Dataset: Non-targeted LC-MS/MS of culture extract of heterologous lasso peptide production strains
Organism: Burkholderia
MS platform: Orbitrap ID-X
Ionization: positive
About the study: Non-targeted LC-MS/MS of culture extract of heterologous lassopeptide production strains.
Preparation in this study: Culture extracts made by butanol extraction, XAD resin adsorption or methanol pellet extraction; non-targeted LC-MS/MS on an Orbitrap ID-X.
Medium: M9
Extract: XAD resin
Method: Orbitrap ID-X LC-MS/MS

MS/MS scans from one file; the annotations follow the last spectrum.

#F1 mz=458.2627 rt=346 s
89.0593	100;
103.0749	60 [C5H11O2+];
458.2617	42 [precursor];
147.1012	39 [C7H15O3+];
101.0593	23 [C5H9O2+];
133.0855	21;
87.0437	13 [C4H7O2+];
161.1168	12 [C8H17O3+];
205.1432	11 [C10H21O4+];
117.0906	6 [C6H13O2+];
263.1753	5 [C15H23N2O2+];
73.0280	4 [C3H5O2+];
191.1273	4 [C9H19O4+];
103.0386	4;
115.0749	3;
219.1591	3;
87.0800	3;
441.3054	3;
223.1538	2;
281.1961	2;
249.1697	2;
267.1805	2
#F2 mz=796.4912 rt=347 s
103.0396	100 [C4H7O3+];
89.0602	30 [C4H9O2+];
133.0868	27;
87.0445	15 [C4H7O2+];
147.0662	10;
117.0554	10 [C5H9O3+];
177.1136	7;
235.1199	4;
131.0711	4 [C6H11O3+];
191.0930	3;
796.4974	3 [precursor];
163.0978	3;
207.1248	3;
103.0759	3;
101.0602	2;
221.1404	2;
175.0982	2
#F3 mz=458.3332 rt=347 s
89.0596	100 [C4H9O2+];
103.0753	65 [C5H11O2+];
147.1015	41 [C7H15O3+];
101.0596	24 [C5H9O2+];
133.0859	23;
87.0440	13 [C4H7O2+];
161.1172	12 [C8H17O3+];
205.1434	10 [C10H21O4+];
117.0909	6 [C6H13O2+];
191.1277	5 [C9H19O4+];
73.0283	4 [C3H5O2+];
441.3054	4;
219.1592	4;
115.0753	3;
87.0804	3;
249.1694	3;
223.1541	2;
281.1959	2;
263.1847	2
#F4 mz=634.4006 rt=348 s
103.0389	100 [C4H7O3+];
87.0439	75 [C4H7O2+];
117.0546	59 [C5H9O3+];
89.0596	56 [C4H9O2+];
133.0859	35;
101.0596	9 [C5H9O2+];
177.1124	8 [C8H17O4+];
161.0810	7 [C7H13O4+];
131.0703	7 [C6H11O3+];
103.0752	6 [C5H11O2+];
332.2232	6;
147.1016	5 [C7H15O3+];
574.2498	4;
477.2359	4;
77.0595	3;
219.1235	3;
249.1344	3;
191.1282	3;
205.1074	3;
98.0600	3;
175.0968	3;
221.1390	3;
117.0910	2;
476.2654	2;
147.0653	2;
458.2554	2
#F5 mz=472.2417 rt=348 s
309.1787	100 [C14H26N2NaO4+];
472.2409	37 [precursor];
196.0943	35 [C8H15NNaO3+];
263.1732	20 [C13H24N2NaO2+];
117.0544	12 [C5H9O3+];
89.0595	8;
154.0840	7 [C6H13NNaO2+];
291.1684	5 [C14H24N2NaO3+];
204.0633	4;
133.0858	4;
98.0599	3;
87.0438	3;
412.2475	2
#F6 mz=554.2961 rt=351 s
476.2642	100 [C26H38NO7+ (C2H6O3 lost)];
268.1547	88 [C14H22NO4+];
98.0600	85 [C5H8NO+];
494.2745	83 [C26H40NO8+ (C2H4O2 lost)];
154.0862	66 [C8H12NO2+];
208.1334	54 [C12H18NO2+];
458.2541	42 [C26H36NO6+ (C2H8O4 lost)];
250.1441	39 [C14H20NO3+];
110.0964	33 [C7H12N+];
99.0440	31 [C5H7O2+];
128.1069	31 [C7H14NO+];
432.2746	22 [C25H38NO5+];
306.2070	20 [C18H28NO3+];
536.2844	19 [C28H42NO9+ (H2O lost)];
173.1327	18 [C13H17+];
180.1385	16 [C11H18NO+];
107.0854	14 [C8H11+];
107.0491	14 [C7H7O+];
170.1177	14 [C9H16NO2+];
152.1071	14 [C9H14NO+];
153.0546	13 [C8H9O3+];
136.0758	12 [C8H10NO+];
159.1171	12 [C12H15+];
81.0698	12 [C6H9+];
150.0914	12 [C9H12NO+];
95.0491	11 [C6H7O+];
81.0334	11 [C5H5O+];
554.3002	10 [precursor];
440.2432	10 [C26H34NO5+];
396.2436	10;
135.0441	10 [C8H7O2+];
126.0914	9 [C7H12NO+];
135.0805	9 [C9H11O+];
518.2743	8 [C28H40NO8+ (2 H2O lost)];
109.0647	8 [C7H9O+];
133.1012	8
#F7 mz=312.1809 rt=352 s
98.0600	100 [C5H8NO+];
252.1594	79 [C14H22NO3+ (C2H4O2 lost)];
99.0440	35 [C5H7O2+];
109.1011	24 [C8H13+];
95.0854	24 [C7H11+];
208.1333	23 [C12H18NO2+];
93.0698	14 [C7H9+];
110.0963	14 [C7H12N+];
97.0647	12 [C6H9O+];
81.0698	11 [C6H9+];
107.0854	11 [C8H11+];
137.0960	9 [C9H13O+];
67.0542	9 [C5H7+];
154.1227	9 [C9H16NO+];
150.0914	9 [C9H12NO+];
154.0862	8 [C8H12NO2+];
234.1491	8 [C14H20NO2+ (C2H6O3 lost)];
79.0541	8 [C6H7+];
111.0804	7 [C7H11O+];
81.0334	7 [C5H5O+];
119.0855	7 [C9H11+];
71.0491	6 [C4H7O+];
128.1069	5 [C7H14NO+];
174.1278	4 [C12H16N+];
70.0650	4 [C4H8N+];
69.0698	4 [C5H9+];
180.1384	4 [C11H18NO+];
138.0914	4;
74.0599	3;
95.0491	3;
136.1120	3;
91.0542	3;
83.0491	3;
72.0807	3;
136.0757	3;
113.0961	2
#F8 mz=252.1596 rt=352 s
98.0600	100 [C5H8NO+];
252.1597	28 [precursor];
95.0855	26 [C7H11+];
99.0440	20 [C5H7O2+];
109.1012	20 [C8H13+];
97.0648	16 [C6H9O+];
93.0699	14 [C7H9+];
67.0542	13 [C5H7+];
107.0855	11 [C8H11+];
79.0542	10 [C6H7+];
208.1334	9 [C12H18NO2+ (C2H4O lost)];
55.0543	9 [C4H7+];
81.0699	8 [C6H9+];
150.0914	6 [C9H12NO+];
57.0336	6 [C3H5O+];
81.0335	6 [C5H5O+];
119.0855	6 [C9H11+];
110.0964	6 [C7H12N+];
71.0492	6 [C4H7O+];
137.0961	6 [C9H13O+];
154.0863	5 [C8H12NO2+ (C6H10O lost)];
111.0805	5 [C7H11O+];
95.0492	5 [C6H7O+];
70.0651	5 [C4H8N+];
91.0542	4 [C7H7+];
234.1492	4;
174.1279	3;
69.0699	3;
138.0915	3;
154.1227	3;
83.0491	3;
108.0808	2;
136.0757	2
#F9 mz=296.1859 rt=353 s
99.0440	100 [C5H7O2+];
98.0600	78 [C5H8NO+];
139.1117	73 [C9H15O+];
70.0651	25 [C4H8N+];
156.1383	25 [C9H18NO+];
150.0914	24 [C9H12NO+];
57.0335	18 [C3H5O+];
122.0964	18 [C8H12N+];
138.1278	15 [C9H16N+];
296.1861	13 [precursor];
71.0491	12 [C4H7O+];
121.1012	12 [C9H13+];
111.0804	10 [C7H11O+];
95.0855	8 [C7H11+];
236.1648	7 [C14H22NO2+ (C2H4O2 lost)];
69.0698	7 [C5H9+];
254.1754	5 [C14H24NO3+ (C2H2O lost)];
81.0698	5 [C6H9+];
97.0648	4 [C6H9O+];
83.0855	4 [C6H11+];
93.0698	4 [C7H9+];
116.0706	4;
81.0334	3;
110.0964	3;
111.1167	3;
108.0807	3;
98.0964	2;
208.1699	2;
99.0804	2;
180.1385	2
#F10 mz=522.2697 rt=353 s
252.1598	100 [C14H22NO3+];
98.0601	46 [C5H8NO+];
338.1967	36 [C18H28NO5+];
208.1336	23 [C12H18NO2+];
444.2384	22 [C25H34NO6+ (C2H6O3 lost)];
296.1864	21;
278.1759	21;
280.1915	20 [C16H26NO3+];
462.2496	15 [C25H36NO7+ (C2H4O2 lost)];
99.0441	15 [C5H7O2+];
175.0757	14 [C11H11O2+];
154.0864	12 [C8H12NO2+];
198.1492	10 [C11H20NO2+];
426.2285	10;
234.1493	9 [C14H20NO2+];
522.2698	9 [precursor];
110.0965	8 [C7H12N+];
107.0856	8 [C8H11+];
312.1811	7 [C16H26NO5+];
504.2590	7 [C27H38NO8+ (H2O lost)];
268.1548	7 [C14H22NO4+];
163.1120	7 [C11H15O+];
262.1807	6 [C16H24NO2+];
109.0648	5 [C7H9O+];
193.0862	5 [C11H13O3+];
109.1013	5 [C8H13+];
136.0758	5 [C8H10NO+];
180.1386	5 [C11H18NO+];
95.0856	5 [C7H11+];
123.0805	5 [C8H11O+];
147.0805	5 [C10H11O+];
294.1707	5 [C16H24NO4+];
137.0962	5 [C9H13O+];
150.0915	4 [C9H12NO+];
128.1070	4 [C7H14NO+];
154.1228	4 [C9H16NO+]
#F11 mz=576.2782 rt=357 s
576.2773	100 [precursor];
516.2557	44 [C26H39NNaO8+ (C2H4O2 lost)];
446.2148	37 [C22H33NNaO7+];
274.1418	23 [C14H21NNaO3+];
334.1625	14 [C16H25NNaO5+];
374.1943	13 [C19H29NNaO5+];
434.2148	11 [C21H33NNaO7+];
89.0594	8 [C4H9O2+];
103.0751	6 [C5H11O2+];
304.1518	6 [C15H23NNaO4+];
98.0598	4 [C5H8NO+];
133.0857	3;
208.1330	3 [C12H18NO2+];
252.1594	3 [C14H22NO3+];
117.0908	2 [C6H13O2+];
476.2622	2 [C24H39NNaO7+];
419.2045	2 [C21H32NaO7+];
265.1051	2 [C12H18NaO5+];
73.0645	2 [C4H9O+];
472.2671	2 [C25H39NNaO6+];
147.1012	2;
402.2263	2;
87.0438	2;
204.0999	2;
337.1256	1;
428.2422	1;
250.1446	1;
498.2438	1;
352.2105	1;
488.2627	1;
532.2917	1;
358.1966	1;
99.0439	1;
161.1170	1;
107.0853	1
#F12 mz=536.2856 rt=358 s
476.2645	100 [C26H38NO7+ (C2H4O2 lost)];
250.1439	58 [C14H20NO3+];
98.0600	44 [C5H8NO+];
208.1333	35 [C12H18NO2+];
268.1545	26 [C14H22NO4+];
99.0440	24 [C5H7O2+];
110.0964	23 [C7H12N+];
170.1177	23 [C9H16NO2+];
154.0862	23 [C8H12NO2+];
536.2851	19 [precursor];
152.1070	17 [C9H14NO+];
458.2543	17 [C26H36NO6+ (C2H6O3 lost)];
334.2011	17 [C19H28NO4+];
376.2118	17 [C21H30NO5+];
107.0854	15 [C8H11+];
128.1070	14 [C7H14NO+];
135.0803	12 [C9H11O+];
180.1384	11 [C11H18NO+];
232.1330	10 [C14H18NO2+];
316.1908	9 [C19H26NO3+];
190.1228	9 [C12H16NO+];
81.0698	8 [C6H9+];
222.1491	8 [C13H20NO2+];
136.0757	8 [C8H10NO+];
93.0698	8 [C7H9+];
95.0492	7 [C6H7O+];
161.0961	6 [C11H13O+];
83.0489	6 [C5H7O+];
518.2745	6 [C28H40NO8+ (H2O lost)];
310.1649	6 [C16H24NO5+];
79.0541	6 [C6H7+];
81.0334	5 [C5H5O+];
159.1168	5 [C12H15+];
126.0912	5 [C7H12NO+];
150.0911	5 [C9H12NO+];
251.1512	5
#F13 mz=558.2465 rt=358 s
316.2273	100 [C20H30NO2+];
460.2693	93 [C26H38NO6+ (H3PO4 lost)];
558.2463	73 [precursor];
208.1330	39 [C12H18NO2+];
98.0596	35 [C5H8NO+];
442.2594	30;
478.2795	23 [C26H40NO7+ (HPO3 lost)];
154.0859	21 [C8H12NO2+];
540.2362	14 [C26H39NO9P+ (H2O lost)];
398.2693	10 [C25H36NO3+];
150.0909	9 [C9H12NO+];
136.0755	8 [C8H10NO+];
99.0437	8 [C5H7O2+];
145.1009	7 [C11H13+];
372.2540	7 [C23H34NO3+];
107.0853	6 [C8H11+];
180.1378	6 [C11H18NO+];
110.0961	6 [C7H12N+];
318.2074	5;
159.1165	5 [C12H15+];
119.0851	5 [C9H11+];
157.1004	5 [C12H13+];
105.0696	5 [C8H9+];
81.0330	4 [C5H5O+];
107.0487	4 [C7H7O+];
79.0539	4;
133.1006	4;
121.1010	4;
93.0696	4;
161.1322	4;
416.2811	4;
327.1945	4;
81.0697	4;
460.1950	4;
95.0490	3;
95.0853	3
#F14 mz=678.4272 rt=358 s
103.0388	100 [C4H7O3+];
89.0595	24 [C4H9O2+];
87.0439	20 [C4H7O2+];
133.0859	14;
117.0545	8 [C5H9O3+];
147.0652	8 [C6H11O4+];
103.0751	4;
101.0595	4;
147.1015	3;
131.0703	3;
177.1123	3;
235.1181	2;
191.0916	2
#F15 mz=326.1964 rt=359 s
98.0600	100 [C5H8NO+];
326.1963	44 [precursor];
109.1012	41 [C8H13+];
107.0855	40 [C8H11+];
137.0961	27 [C9H13O+];
147.1168	24 [C11H15+];
95.0855	22 [C7H11+];
155.1066	17 [C9H15O2+];
93.0698	13 [C7H9+];
135.0805	13 [C9H11O+];
81.0698	12 [C6H9+];
119.0855	12 [C9H11+];
175.1119	11 [C12H15O+];
154.0862	10 [C8H12NO2+];
111.0804	9 [C7H11O+];
157.0859	9 [C8H13O3+];
193.1223	8 [C12H17O2+];
99.0440	8 [C5H7O2+];
165.1275	7 [C11H17O+];
67.0542	7 [C5H7+];
133.1012	7;
123.1167	6 [C9H15+];
105.0699	6 [C8H9+];
151.1119	6 [C10H15O+];
97.0648	6 [C6H9O+];
81.0334	5 [C5H5O+];
252.1596	5 [C14H22NO3+ (C3H6O2 lost)];
150.0913	4;
121.1011	4;
264.1961	4;
70.0651	3;
79.0542	3;
308.1855	3;
208.1333	3;
71.0492	3;
139.0753	3
#F16 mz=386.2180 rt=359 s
98.0599	100 [C5H8NO+];
326.1967	85 [C17H28NO5+ (C2H4O2 lost)];
109.1011	37 [C8H13+];
107.0854	29 [C8H11+];
137.0961	26 [C9H13O+];
99.0440	24 [C5H7O2+];
147.1168	23 [C11H15+];
95.0854	18 [C7H11+];
155.1066	17 [C9H15O2+];
157.0860	17 [C8H13O3+];
154.0863	16 [C8H12NO2+];
175.1119	14 [C12H15O+];
386.2179	14 [precursor];
93.0698	13 [C7H9+];
111.0804	12 [C7H11O+];
193.1224	11 [C12H17O2+];
119.0854	11 [C9H11+];
308.1861	10 [C17H26NO4+ (C2H6O3 lost)];
81.0698	10 [C6H9+];
135.0804	9 [C9H11O+];
165.1276	8 [C11H17O+];
264.1961	7 [C16H26NO2+];
252.1598	7 [C14H22NO3+];
368.2072	7 [C19H30NO6+ (H2O lost)];
228.1595	6 [C12H22NO3+];
211.1332	6 [C12H19O3+];
89.0596	6 [C4H9O2+];
210.1491	6 [C12H20NO2+];
133.1012	5;
192.1384	5 [C12H18NO+];
67.0542	5 [C5H7+];
151.1116	5 [C10H15O+];
139.0752	5 [C8H11O2+];
71.0490	4 [C4H7O+];
97.0648	4 [C6H9O+];
81.0334	4 [C5H5O+]
#F17 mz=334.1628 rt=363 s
252.1601	100 [C14H22NO3+ (C2H3NaO2 lost)];
98.0599	84 [C5H8NO+];
334.1636	67 [precursor];
274.1425	56;
208.1336	33 [C12H18NO2+];
99.0439	18 [C5H7O2+];
95.0854	17 [C7H11+];
221.0590	14;
109.1011	14 [C8H13+];
204.0998	13 [C10H15NNaO2+];
198.0426	9;
93.0697	9 [C7H9+];
107.0854	8 [C8H11+];
234.1495	8 [C14H20NO2+];
137.0961	8 [C9H13O+];
154.0863	8 [C8H12NO2+];
150.0915	7 [C9H12NO+];
97.0647	6 [C6H9O+];
79.0541	5 [C6H7+];
81.0697	5 [C6H9+];
67.0540	5 [C5H7+];
174.1280	5 [C12H16N+];
119.0854	5 [C9H11+];
138.0913	4 [C8H12NO+];
110.0964	4;
111.0803	4;
81.0333	3;
183.0194	3;
136.0754	2;
70.0650	2;
95.0491	2
#F18 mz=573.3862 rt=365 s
89.0595	100 [C4H9O2+];
133.0859	33;
103.0752	21 [C5H11O2+];
147.1016	20 [C7H15O3+];
101.0595	16 [C5H9O2+];
87.0439	16 [C4H7O2+];
191.1280	5 [C9H19O4+];
73.0282	4;
177.1123	3;
205.1438	2;
131.0703	2;
129.0909	2

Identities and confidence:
F1 (458.2627): Ion C23H37N3NaO5+, likely [M+Na]+ of C23H37N3O5; structure open. Likely class: Carboxylic acids and derivatives. Another ion of the same compound would help confirm this.
F2 (796.4912): Ion C35H74NO18+, likely [M+NH4]+ of C35H70O18; structure open.
F3 (458.3332): Ion C21H48NO9+, likely [M+NH4]+ of C21H44O9; structure open. Likely class: Organooxygen compounds.
F4 (634.4006): Ion C28H60NO14+, likely [M+NH4]+ of C28H56O14; structure open.
Chance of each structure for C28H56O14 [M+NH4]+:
- CC(C)(C)OC(=O)COCCOCCOCCOCCOCCOCCOCCOCCOCCOCCOCCO (34%)
- COC(=O)COCCOCCOCCOCCOCCOCCOCCOCCOCCOCCOCCOC(C)C (12%)
- CCOCCOCCOCCOCCOCCOCCOCCOCCOCCOCCOCCOCCC(=O)OC (5%)
- something else (49%)
F5 (472.2417): Ion C23H35N3NaO6+, likely [M+Na]+ of C23H35N3O6; structure open.
F6 (554.2961): Composition C28H44NO10+; not identified further.
F7 (312.1809): Composition C16H26NO5+; not identified further.
F8 (252.1596): Composition C14H22NO3+; not identified further.
F9 (296.1859): Ion formula probably C16H26NO4+.
F10 (522.2697): Composition C27H40NO9+; not identified further. Likely class: Fatty Acyls.
F11 (576.2782): Ion C28H43NNaO10+, likely [M+Na]+ of C28H43NO10; structure open.
F12 (536.2856): Composition C28H42NO9+; not identified further.
F13 (558.2465): Formula only (level 4): ion C26H41NO10P+; adduct uncertain.
F14 (678.4272): Ion C30H64NO15+, likely [M+NH4]+ of C30H60O15; structure open. Likely class: Carboxylic acids and derivatives.
Chance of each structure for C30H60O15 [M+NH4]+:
- CC(C)(C)OC(=O)COCCOCCOCCOCCOCCOCCOCCOCCOCCOCCOCCOCCO (16%)
- COC(=O)COCCOCCOCCOCCOCCOCCOCCOCCOCCOCCOCCOCCOC(C)C (8%)
- something else (76%)
F15 (326.1964): Composition C17H28NO5+; not identified further. May be an in-source fragment of F16.
F16 (386.2180): Formula only (level 4): ion C19H32NO7+; adduct uncertain.
F17 (334.1628): Ion C16H25NNaO5+, likely [M+Na]+ of C16H25NO5; structure open.
F18 (573.3862): Composition C27H57O12+; not identified further.
